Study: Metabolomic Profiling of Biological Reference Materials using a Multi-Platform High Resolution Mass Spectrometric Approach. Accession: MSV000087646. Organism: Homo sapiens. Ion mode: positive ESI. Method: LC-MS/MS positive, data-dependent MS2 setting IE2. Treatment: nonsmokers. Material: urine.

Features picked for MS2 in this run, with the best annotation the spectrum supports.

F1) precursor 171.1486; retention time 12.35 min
55.0544 : 2 | 72.0443 : 23 [C3H6NO+ (C6H13N lost)] | 83.0853 : 5 [C6H11+ (C3H8N2O lost)] | 89.0708 : 50 [C3H9N2O+ (C6H10 lost)] | 115.0537 : 3 | 128.0617 : 4 | 143.0853 : 5 | 171.1488 : 100 [C9H19N2O+ (precursor)]
Ion C9H19N2O+, likely [M+H]+ of C9H18N2O; structure open.
Chance of each structure for C9H18N2O [M+H]+: 3-Cyclohexyl-1,1-dimethylurea, CN(C)C(=O)NC1CCCCC1 (0.37); something else (0.63)

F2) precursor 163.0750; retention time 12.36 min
91.0540 : 21 [C7H7+ (C3H4O2 lost)] | 107.0490 : 100 [C7H7O+ (C3H4O lost)] | 107.0855 : 3 | 117.0696 : 17 [C9H9+ (CH2O2 lost)] | 118.0774 : 4 | 119.0853 : 30 [C9H11+ (CO2 lost)] | 135.0802 : 7 [C9H11O+ (CO lost)] | 163.0750 : 38 [C10H11O2+ (precursor)]
Composition C10H11O2+; not identified further. May be an in-source fragment.

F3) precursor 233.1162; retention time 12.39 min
91.0540 : 2 [C7H7+] | 95.0850 : 2 [C7H11+] | 105.0699 : 2 [C8H9+] | 119.0853 : 3 [C9H11+] | 121.1009 : 2 [C9H13+] | 131.0853 : 3 [C10H11+] | 133.1010 : 5 [C10H13+] | 135.0800 : 5 [C9H11O+ (C5H6O2 lost)] | 145.1011 : 5 [C11H13+ (C3H4O3 lost)] | 149.0958 : 3 [C10H13O+ (C4H4O2 lost)] | 159.1164 : 4 [C12H15+ (C2H2O3 lost)] | 161.1329 : 7 [C12H17+ (C2O3 lost)] | 173.1320 : 3 | 177.1276 : 3 [C12H17O+ (C2O2 lost)] | 187.1114 : 24 [C13H15O+ (CH2O2 lost)] | 187.1475 : 5 | 189.1270 : 14 [C13H17O+ (CO2 lost)] | 191.1057 : 3 [C12H15O2+ (C2H2O lost)] | 205.1219 : 42 [C13H17O2+ (CO lost)] | 215.1060 : 5 [C14H15O2+ (H2O lost)] | 215.1423 : 4 | 233.1160 : 100 [C14H17O3+ (precursor)]
Composition C14H17O3+; not identified further.

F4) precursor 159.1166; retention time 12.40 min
55.0545 : 4 [C4H7+] | 91.0541 : 5 [C7H7+ (C5H8 lost)] | 117.0697 : 69 [C9H9+ (C3H6 lost)] | 117.9593 : 4 | 131.0854 : 11 [C10H11+ (C2H4 lost)] | 131.1177 : 4 | 144.0935 : 3 | 159.1165 : 100 [C12H15+ (precursor)]
Composition C12H15+; not identified further.

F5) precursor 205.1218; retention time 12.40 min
107.0489 : 15 [C7H7O+ (C6H10O lost)] | 117.0695 : 9 [C9H9+ (C4H8O2 lost)] | 119.0855 : 5 [C9H11+ (C4H6O2 lost)] | 159.1165 : 62 [C12H15+ (CH2O2 lost)] | 163.0750 : 100 [C10H11O2+ (C3H6 lost)] | 177.0907 : 11 [C11H13O2+ (C2H4 lost)] | 187.1476 : 3 | 205.1219 : 49 [C13H17O2+ (precursor)]
Composition C13H17O2+; not identified further. Likely class: Phenylpropanoic acids.

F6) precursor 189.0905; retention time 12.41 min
91.0541 : 3 [C7H7+ (C5H6O2 lost)] | 95.0855 : 5 | 105.0697 : 6 [C8H9+ (C4H4O2 lost)] | 107.0487 : 5 [C7H7O+ (C5H6O lost)] | 117.0694 : 8 [C9H9+ (C3H4O2 lost)] | 119.0853 : 5 [C9H11+ (C3H2O2 lost)] | 121.0281 : 12 [C7H5O2+ (C5H8 lost)] | 128.0620 : 14 [C10H8+•] | 133.0644 : 4 [C9H9O+ (C3H4O lost)] | 133.1008 : 6 [C10H13+ (C2O2 lost)] | 143.0854 : 57 [C11H11+ (CH2O2 lost)] | 145.0648 : 3 [C10H9O+ (C2H4O lost)] | 145.1010 : 5 [C11H13+ (CO2 lost)] | 147.0439 : 3 [C9H7O2+ (C3H6 lost)] | 147.0802 : 5 [C10H11O+ (C2H2O lost)] | 147.1164 : 6 | 161.0595 : 4 [C10H9O2+ (C2H4 lost)] | 161.0958 : 30 [C11H13O+ (CO lost)] | 161.1318 : 13 | 171.0800 : 8 [C12H11O+ (H2O lost)] | 171.1168 : 7 | 189.0907 : 100 [C12H13O2+ (precursor)]
Composition C12H13O2+; not identified further.

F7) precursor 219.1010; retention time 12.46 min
81.0699 : 2 [C6H9+] | 93.0697 : 1 [C7H9+] | 95.0854 : 2 [C7H11+] | 117.0693 : 2 [C9H9+] | 119.0855 : 1 [C9H11+] | 121.1011 : 2 [C9H13+ (C4H2O3 lost)] | 131.0854 : 2 [C10H11+ (C3H4O3 lost)] | 135.0806 : 1 [C9H11O+ (C4H4O2 lost)] | 145.1010 : 13 [C11H13+ (C2H2O3 lost)] | 155.0855 : 5 [C12H11+ (CH2O2 + H2O lost)] | 159.1167 : 5 | 161.1323 : 1 | 163.0751 : 22 [C10H11O2+ (C3H4O lost)] | 173.0958 : 25 [C12H13O+ (CH2O2 lost)] | 173.1324 : 4 | 177.1271 : 1 | 191.1065 : 25 [C12H15O2+ (CO lost)] | 191.1427 : 1 | 201.1272 : 4 | 201.1629 : 4 | 203.1432 : 2 | 219.1011 : 100 [C13H15O3+ (precursor)]
Composition C13H15O3+; not identified further. Likely class: Phenylpropanoic acids.

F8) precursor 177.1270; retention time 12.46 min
55.0544 : 3 | 91.0543 : 6 [C7H7+ (C5H10O lost)] | 93.0697 : 6 [C7H9+ (C5H8O lost)] | 105.0696 : 6 [C8H9+ (C4H8O lost)] | 107.0856 : 7 [C8H11+ (C4H6O lost)] | 117.0331 : 4 | 117.0696 : 62 [C9H9+ (C3H8O lost)] | 119.0854 : 19 [C9H11+ (C3H6O lost)] | 121.0648 : 3 | 121.1011 : 5 [C9H13+ (C3H4O lost)] | 131.0683 : 3 | 131.0853 : 13 [C10H11+ (C2H6O lost)] | 133.1010 : 3 | 135.1168 : 3 | 145.0282 : 27 | 149.0595 : 3 | 149.0959 : 4 [C10H13O+ (C2H4 lost)] | 159.0801 : 4 | 159.1165 : 86 [C12H15+ (H2O lost)] | 177.1270 : 100 [C12H17O+ (precursor)]
Composition C12H17O+; not identified further.

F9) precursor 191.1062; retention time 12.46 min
91.0541 : 4 [C7H7+] | 93.0699 : 2 [C7H9+ (C5H6O2 lost)] | 105.0694 : 2 [C8H9+ (C4H6O2 lost)] | 107.0489 : 3 [C7H7O+ (C5H8O lost)] | 107.0853 : 2 | 117.0697 : 12 [C9H9+ (C3H6O2 lost)] | 119.0853 : 3 [C9H11+ (C3H4O2 lost)] | 129.0699 : 3 [C10H9+ (C2H6O2 lost)] | 131.0854 : 25 [C10H11+ (C2H4O2 lost)] | 133.1010 : 6 [C10H13+ (C2H2O2 lost)] | 135.0802 : 2 [C9H11O+ (C3H4O lost)] | 145.1009 : 45 [C11H13+ (CH2O2 lost)] | 147.0807 : 3 [C10H11O+ (C2H4O lost)] | 149.0960 : 3 [C10H13O+ (C2H2O lost)] | 155.0857 : 3 [C12H11+ (2 H2O lost)] | 163.0751 : 17 [C10H11O2+ (C2H4 lost)] | 163.1114 : 10 [C11H15O+ (CO lost)] | 173.0958 : 16 [C12H13O+ (H2O lost)] | 173.1323 : 3 | 191.1063 : 100 [C12H15O2+ (precursor)]
Composition C12H15O2+; not identified further. May be an in-source fragment.

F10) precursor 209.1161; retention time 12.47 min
81.0699 : 10 [C6H9+] | 93.0698 : 10 [C7H9+] | 95.0855 : 10 [C7H11+] | 97.0646 : 7 [C6H9O+] | 105.0697 : 7 [C8H9+] | 107.0854 : 7 [C8H11+] | 109.0644 : 5 [C7H9O+] | 111.0803 : 9 [C7H11O+ (C5H6O2 lost)] | 121.1010 : 6 [C9H13+ (C3H4O3 lost)] | 131.0855 : 19 [C10H11+ (C2H6O3 lost)] | 133.1010 : 100 [C10H13+ (C2H4O3 lost)] | 145.1009 : 9 [C11H13+ (CH2O2 + H2O lost)] | 147.1165 : 6 [C11H15+ (CH2O3 lost)] | 149.0959 : 22 [C10H13O+ (C2H4O2 lost)] | 149.1323 : 16 | 163.1113 : 8 [C11H15O+ (CH2O2 lost)] | 173.0962 : 12 [C12H13O+ (2 H2O lost)] | 173.1325 : 17 | 177.0541 : 7 | 191.1062 : 22 [C12H15O2+ (H2O lost)] | 191.1426 : 40 | 209.1155 : 50 [C12H17O3+ (precursor)]
Composition C12H17O3+; not identified further.

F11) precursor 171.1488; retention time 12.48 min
55.0544 : 2 [C4H7+] | 72.0444 : 26 [C3H6NO+ (C6H13N lost)] | 83.0853 : 8 [C6H11+ (C3H8N2O lost)] | 89.0708 : 55 [C3H9N2O+ (C6H10 lost)] | 143.0853 : 2 | 156.0630 : 2 | 171.1490 : 100 [C9H19N2O+ (precursor)]
Ion C9H19N2O+, likely [M+H]+ of C9H18N2O; structure open.
Chance of each structure for C9H18N2O [M+H]+: 3-Cyclohexyl-1,1-dimethylurea, CN(C)C(=O)NC1CCCCC1 (0.37); something else (0.63)

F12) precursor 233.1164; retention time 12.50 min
67.0542 : 2 | 81.0697 : 6 [C6H9+] | 97.0650 : 4 [C6H9O+] | 109.0644 : 5 [C7H9O+] | 109.1012 : 3 [C8H13+] | 127.0750 : 3 [C7H11O2+] | 135.0439 : 3 [C8H7O2+ (C6H10O lost)] | 137.0596 : 31 [C8H9O2+ (C6H8O lost)] | 163.0749 : 4 [C10H11O2+ (C4H6O lost)] | 173.0593 : 3 [C11H9O2+ (C3H8O lost)] | 173.0959 : 3 [C12H13O+ (C2H4O2 lost)] | 173.1318 : 2 | 175.0753 : 5 [C11H11O2+ (C3H6O lost)] | 177.0908 : 8 [C11H13O2+ (C3H4O lost)] | 187.1115 : 9 [C13H15O+ (CH2O2 lost)] | 187.1475 : 3 | 189.0907 : 47 [C12H13O2+ (C2H4O lost)] | 191.1064 : 12 [C12H15O2+ (C2H2O lost)] | 205.1219 : 11 [C13H17O2+ (CO lost)] | 215.1063 : 56 [C14H15O2+ (H2O lost)] | 215.1422 : 3 | 233.1166 : 100 [C14H17O3+ (precursor)]
Composition C14H17O3+; not identified further.
